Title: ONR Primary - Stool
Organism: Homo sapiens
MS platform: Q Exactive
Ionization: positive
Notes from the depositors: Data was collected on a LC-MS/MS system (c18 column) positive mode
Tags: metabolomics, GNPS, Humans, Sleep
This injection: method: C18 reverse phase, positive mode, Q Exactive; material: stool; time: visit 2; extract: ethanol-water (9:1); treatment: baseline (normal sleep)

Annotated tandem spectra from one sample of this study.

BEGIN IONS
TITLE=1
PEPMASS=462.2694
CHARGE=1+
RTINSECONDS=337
81.0701 125 C6H9+
83.0492 381 C5H7O+
93.0696 125 C7H9+
95.0854 135 C7H11+
107.0853 632 C8H11+
121.1011 260 C9H13+
135.1164 270 C10H15+
145.1011 132 C11H13+
147.1169 115 C11H15+
163.1481 132 C12H19+
187.1485 452 C14H19+
205.1584 805 C14H21O+
265.1791 999 C16H25O3+ loss of C6H15NO6
325.2001 310 C18H29O5+ loss of C4H11NO4
END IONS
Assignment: Likely formula C22H36O9 ([M+NH4]+, ion C22H40NO9+). Likely class: Carboxylic acids and derivatives.

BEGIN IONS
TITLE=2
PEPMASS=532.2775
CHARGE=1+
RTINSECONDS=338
57.0702 250 C4H9+
71.0857 296 C5H11+
85.1012 313 C6H13+
89.0597 999 C4H9O2+
99.0440 134 C5H7O2+
133.0861 257
143.0339 933 C6H7O4+
145.0494 816 C6H9O4+
151.0963 171 C6H15O4+
195.1228 268 C8H19O5+
206.9948 121 C6H7O6S+
225.0063 818 C6H9O7S+
229.2168 80 C14H29O2+
335.2794 131 C18H39O5+ loss of C4H7NO6S
END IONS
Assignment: Likely formula C22H42O11S ([M+NH4]+, ion C22H46NO11S+).

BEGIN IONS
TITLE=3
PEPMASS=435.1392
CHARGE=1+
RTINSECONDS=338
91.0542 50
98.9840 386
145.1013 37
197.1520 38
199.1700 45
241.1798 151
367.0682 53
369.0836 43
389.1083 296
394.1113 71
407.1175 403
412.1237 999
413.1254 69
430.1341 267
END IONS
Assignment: Unknown.

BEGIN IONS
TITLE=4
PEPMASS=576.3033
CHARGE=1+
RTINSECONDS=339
57.0703 385 C4H9+
71.0858 420 C5H11+
85.1013 440 C6H13+
89.0597 945 C4H9O2+
99.0441 178 C5H7O2+
133.0860 393
143.0338 999 C6H7O4+
145.0495 798 C6H9O4+
177.1120 117 C8H17O4+
195.1228 134 C8H19O5+
206.9958 185 C6H7O6S+
225.0064 639 C6H9O7S+
229.2164 122 C14H29O2+
239.1486 121 C10H23O6+
END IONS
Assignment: Likely formula C24H46O12S ([M+NH4]+, ion C24H50NO12S+).

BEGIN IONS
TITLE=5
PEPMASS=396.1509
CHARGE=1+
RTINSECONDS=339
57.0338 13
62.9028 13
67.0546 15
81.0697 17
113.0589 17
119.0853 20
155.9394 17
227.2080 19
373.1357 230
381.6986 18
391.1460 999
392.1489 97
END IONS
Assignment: No annotation.

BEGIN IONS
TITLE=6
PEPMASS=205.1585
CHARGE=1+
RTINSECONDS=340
71.0494 286 C4H7O+ loss of C10H14
79.0544 340 C6H7+ loss of C8H14O
81.0700 325 C6H9+ loss of C8H12O
91.0541 365 C7H7+ loss of C7H14O
93.0698 372 C7H9+ loss of C7H12O
105.0699 473 C8H9+ loss of C6H12O
107.0855 292 C8H11+ loss of C6H10O
113.9636 279
119.0856 354 C9H11+ loss of C5H10O
131.0854 562 C10H11+ loss of C4H10O
145.1009 409 C11H13+ loss of C3H8O
147.1168 531 C11H15+ loss of C3H6O
187.1477 298 C14H19+ loss of H2O
205.1587 999 precursor
END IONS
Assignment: Composition C14H21O+; not identified further. May be an in-source fragment of 1.

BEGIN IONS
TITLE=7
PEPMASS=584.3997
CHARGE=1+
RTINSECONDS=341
69.0704 51 C5H9+
81.0700 79 C6H9+
89.0597 336 C4H9O2+
95.0856 143 C7H11+
133.0859 262
153.1269 52 C10H17O+
161.1330 84 C12H17+
177.1124 69 C8H17O4+
179.1420 42 C12H19O+
197.1534 858 C12H21O2+
241.1577 49 C17H21O+
241.1801 999 C14H25O3+
472.0711 48
END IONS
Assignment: Likely formula C28H54O11 ([M+NH4]+, ion C28H58NO11+).

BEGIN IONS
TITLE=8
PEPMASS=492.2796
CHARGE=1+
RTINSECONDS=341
79.0543 104 C6H7+
81.0700 187 C6H9+
91.0541 171 C7H7+
93.0698 198 C7H9+
95.0854 169 C7H11+
105.0699 226 C8H9+
107.0854 145 C8H11+
119.0854 462 C9H11+
121.1011 96 C9H13+
133.1011 389
147.1167 261 C11H15+
175.1480 999 C13H19+
235.1695 180 C15H23O2+
295.1904 117 C17H27O4+ loss of C6H15NO6
END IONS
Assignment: Likely formula C23H38O10 ([M+NH4]+, ion C23H42NO10+). Likely class: Carboxylic acids and derivatives.

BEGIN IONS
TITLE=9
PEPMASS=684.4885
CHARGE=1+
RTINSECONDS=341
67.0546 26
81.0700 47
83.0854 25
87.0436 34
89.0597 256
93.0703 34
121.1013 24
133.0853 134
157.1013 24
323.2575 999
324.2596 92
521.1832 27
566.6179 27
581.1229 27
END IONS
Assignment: Not annotated.

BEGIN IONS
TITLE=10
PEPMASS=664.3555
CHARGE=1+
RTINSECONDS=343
57.0703 331 C4H9+
71.0858 427 C5H11+
73.0651 112 C4H9O+
85.1013 458 C6H13+
89.0597 999 C4H9O2+
99.0442 150 C5H7O2+
117.0909 74 C6H13O2+
133.0859 342
143.0338 863 C6H7O4+
145.0494 645 C6H9O4+
177.1118 105 C8H17O4+
206.9953 192 C6H7O6S+
225.0063 596 C6H9O7S+
229.2158 110 C14H29O2+
END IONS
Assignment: Likely formula C28H54O14S ([M+NH4]+, ion C28H58NO14S+). Likely class: Fatty Acyls.
Possible structures for C28H54O14S [M+NH4]+ (probability): 0.05 CCCCCCCCCCOCCOCCOCCOCCOCCOCCOCCOC(=O)CC(C(=O)O)S(=O)(=O)O (in silico); 0.05 CCCCCCCCCCOCCOCCOCCOCCOCCOCCOCCOC(=O)C(CC(=O)O)S(=O)(=O)O (in silico); 0.90 other

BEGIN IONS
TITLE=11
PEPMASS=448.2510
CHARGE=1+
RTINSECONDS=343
67.0545 129 C5H7+
79.0545 223 C6H7+
86.0060 264 C3H4NS+
91.0542 256 C7H7+
93.0700 237 C7H9+
95.0855 239 C7H11+
105.0696 108 C8H9+
116.0703 311 C5H10NO2+
131.0853 133 C10H11+
132.0112 999 C4H6NO2S+
133.1006 110
135.1170 112 C10H15+
402.2435 260
448.2513 321 precursor
END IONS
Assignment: C25H38NO4S+ fits the precursor and fragments; [M+H]+ of C25H37NO4S. Structure not assigned.

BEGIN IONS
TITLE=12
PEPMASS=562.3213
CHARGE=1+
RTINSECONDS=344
81.0700 328 C6H9+
89.0595 294 C4H9O2+
119.0857 294 C9H11+
131.0855 329 C10H11+
133.1010 308
145.1010 404 C11H13+
159.1168 309 C12H15+
171.1169 379 C13H15+
185.1323 414 C14H17+
187.1479 999 C14H19+
227.1800 319 C17H23+
245.1890 454 C17H25O+
305.2103 267 C19H29O3+
365.2321 312 C21H33O5+ loss of C6H15NO6
END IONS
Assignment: Likely formula C27H44O11 ([M+NH4]+, ion C27H48NO11+).

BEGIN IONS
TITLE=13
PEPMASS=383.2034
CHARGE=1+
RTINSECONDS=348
67.0544 47 C5H7+
69.0337 117 C4H5O+
79.0544 118 C6H7+
81.0700 133 C6H9+
85.0648 133 C5H9O+
87.0441 34 C4H7O2+
97.1011 92 C7H13+
103.0751 277 C5H11O2+
107.0855 192 C8H11+
125.0960 126 C8H13O+
185.1173 196 C10H17O3+ loss of C8H15NaO4
263.1620 34 C14H24NaO3+ loss of C4H8O4
323.1822 300 C16H28NaO5+ loss of C2H4O2
383.2039 999 precursor
END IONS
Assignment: Likely formula C18H32O7 ([M+Na]+, ion C18H32NaO7+).

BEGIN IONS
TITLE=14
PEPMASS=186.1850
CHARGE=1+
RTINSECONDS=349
55.0546 14 C4H7+ loss of C7H17NO
57.0703 334 C4H9+ loss of C7H15NO
69.0336 14 C4H5O+ loss of C7H19N
71.0857 155 C5H11+ loss of C6H13NO
79.0544 20 C6H7+ loss of C5H17NO
81.0699 32 C6H9+ loss of C5H15NO
85.0648 35 C5H9O+ loss of C6H15N
85.1012 127 C6H13+ loss of C5H11NO
88.0216 12
117.0699 18
131.0855 19
145.1010 88
159.1163 17
186.1851 999 precursor
END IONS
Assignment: Composition C11H24NO+; not identified further.

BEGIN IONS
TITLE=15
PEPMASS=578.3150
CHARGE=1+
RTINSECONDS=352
93.0699 162 C7H9+
95.0855 178 C7H11+
107.0855 174 C8H11+
117.0699 166 C9H9+
119.0855 250 C9H11+
121.1011 173 C9H13+
131.0855 387 C10H11+
133.1013 163
145.1010 421 C11H13+
147.1166 190 C11H15+
159.1167 365 C12H15+
173.1326 208 C13H17+
201.1635 999 C15H21+
261.1845 295 C17H25O2+
END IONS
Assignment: Likely formula C27H44O12 ([M+NH4]+, ion C27H48NO12+).

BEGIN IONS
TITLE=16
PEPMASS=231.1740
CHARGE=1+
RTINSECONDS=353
71.0495 148 C4H7O+ loss of C12H16
91.0543 292 C7H7+ loss of C9H16O
93.0698 250 C7H9+ loss of C9H14O
105.0697 323 C8H9+ loss of C8H14O
117.0698 590 C9H9+ loss of C7H14O
119.0853 163 C9H11+ loss of C7H12O
131.0853 722 C10H11+ loss of C6H12O
133.1013 131
143.0851 261 C11H11+ loss of C5H12O
145.1009 290 C11H13+ loss of C5H10O
171.1167 159 C13H15+ loss of C3H8O
173.1325 999 C13H17+ loss of C3H6O
213.1635 167 C16H21+ loss of H2O
231.1746 970 precursor
END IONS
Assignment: Composition C16H23O+; not identified further.

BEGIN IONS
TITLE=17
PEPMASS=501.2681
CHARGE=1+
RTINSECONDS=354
79.0544 219 C6H7+
81.0700 293 C6H9+
91.0542 249 C7H7+
93.0698 300 C7H9+
95.0855 218 C7H11+
105.0699 300 C8H9+
117.0698 345 C9H9+
119.0855 429 C9H11+
131.0856 502 C10H11+
133.1010 277
145.1012 665 C11H13+
159.1169 581 C12H15+
173.1327 282 C13H17+
201.1636 999 C15H21+
END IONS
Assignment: Best ion formula, uncertain: C25H41O10+.

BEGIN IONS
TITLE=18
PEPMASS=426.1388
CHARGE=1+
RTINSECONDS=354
57.0704 262 C4H9+
71.0858 402 C5H11+
81.0701 121 C6H9+
83.0856 117 C6H11+
85.1012 253 C6H13+
89.0597 999 C4H9O2+
95.0854 249 C7H11+
133.0860 527
145.1011 122 C11H13+
171.1380 242 C10H19O2+
403.1239 315
409.3165 121
421.1332 367
426.1393 795 precursor
END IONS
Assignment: Precursor ion composition C19H24NO10+; no structure assigned.

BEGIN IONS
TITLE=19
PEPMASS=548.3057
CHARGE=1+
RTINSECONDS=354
81.0699 138 C6H9+
95.0490 436 C6H7O+
105.0696 169 C8H9+
117.0697 210 C9H9+
131.0854 265 C10H11+
133.1010 196
145.1010 184 C11H13+
157.1009 172 C12H13+
173.1322 636 C13H17+
189.1641 169 C14H21+
213.1631 173 C16H21+
231.1742 999 C16H23O+
291.1943 211 C18H27O3+
351.2157 370 C20H31O5+ loss of C6H15NO6
END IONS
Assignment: Likely formula C26H42O11 ([M+NH4]+, ion C26H46NO11+).

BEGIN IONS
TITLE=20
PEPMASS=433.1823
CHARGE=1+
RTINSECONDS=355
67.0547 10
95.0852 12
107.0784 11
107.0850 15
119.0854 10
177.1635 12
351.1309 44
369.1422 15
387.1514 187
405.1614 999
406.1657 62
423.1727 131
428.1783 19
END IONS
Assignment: Unassigned.
